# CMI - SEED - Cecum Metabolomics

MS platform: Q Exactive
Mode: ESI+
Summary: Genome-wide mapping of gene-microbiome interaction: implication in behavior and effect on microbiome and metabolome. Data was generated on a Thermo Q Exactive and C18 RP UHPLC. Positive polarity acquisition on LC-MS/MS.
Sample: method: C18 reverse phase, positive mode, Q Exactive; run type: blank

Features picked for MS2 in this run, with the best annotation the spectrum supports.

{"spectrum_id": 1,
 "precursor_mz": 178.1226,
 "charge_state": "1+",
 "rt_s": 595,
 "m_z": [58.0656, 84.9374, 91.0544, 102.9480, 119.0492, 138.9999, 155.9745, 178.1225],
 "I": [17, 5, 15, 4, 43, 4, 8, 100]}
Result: Ion formula C11H16NO+; adduct and structure open.
Chance of each structure for C11H16NO [M]+: 17% (3-formylphenyl)methyl-trimethylazanium, C[N+](C)(C)Cc1cccc(C=O)c1; 17% (2-formylphenyl)methyl-trimethylazanium, C[N+](C)(C)Cc1ccccc1C=O; 16% trimethyl(phenacyl)azanium, C[N+](C)(C)CC(=O)c1ccccc1; 4% (4-formylphenyl)methyl-trimethylazanium, C[N+](C)(C)Cc1ccc(C=O)cc1; 46% not listed
Annotated peaks: 178.1225 = precursor; 119.0492 = C8H7O+ (C3H9N lost); 91.0544 = C7H7+ (C4H9NO lost); 58.0656 = C3H8N+

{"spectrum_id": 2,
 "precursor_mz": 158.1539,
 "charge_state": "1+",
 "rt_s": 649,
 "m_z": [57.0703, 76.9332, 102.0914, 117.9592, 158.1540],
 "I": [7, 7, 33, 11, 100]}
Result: Likely formula C9H19NO ([M+H]+, ion C9H20NO+).
Chance of each structure for C9H19NO [M+H]+: 30% N,N-dibutylformamide, CCCCN(C=O)CCCC; 5% N-tert-butyl-2,2-dimethylpropanamide, CC(C)(C)NC(=O)C(C)(C)C; 65% not listed
Annotated peaks: 158.1540 = precursor; 102.0914 = C5H12NO+ (C4H8 lost); 57.0703 = C4H9+

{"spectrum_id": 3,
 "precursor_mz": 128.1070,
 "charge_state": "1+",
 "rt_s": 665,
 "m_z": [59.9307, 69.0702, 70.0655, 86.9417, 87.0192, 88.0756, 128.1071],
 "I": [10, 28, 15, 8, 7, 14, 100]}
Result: Ion formula C7H14NO+; adduct and structure open.
Annotated peaks: 128.1071 = precursor; 88.0756 = C4H10NO+ (C3H4 lost); 70.0655 = C4H8N+ (C3H6O lost); 69.0702 = C5H9+ (C2H5NO lost)

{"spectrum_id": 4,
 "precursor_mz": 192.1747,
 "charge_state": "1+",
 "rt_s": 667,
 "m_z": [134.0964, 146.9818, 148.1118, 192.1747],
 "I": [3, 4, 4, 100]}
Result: Ion formula C13H22N+; adduct and structure open.
Annotated peaks: 192.1747 = precursor; 148.1118 = C10H14N+ (C3H8 lost); 134.0964 = C9H12N+ (C4H10 lost)
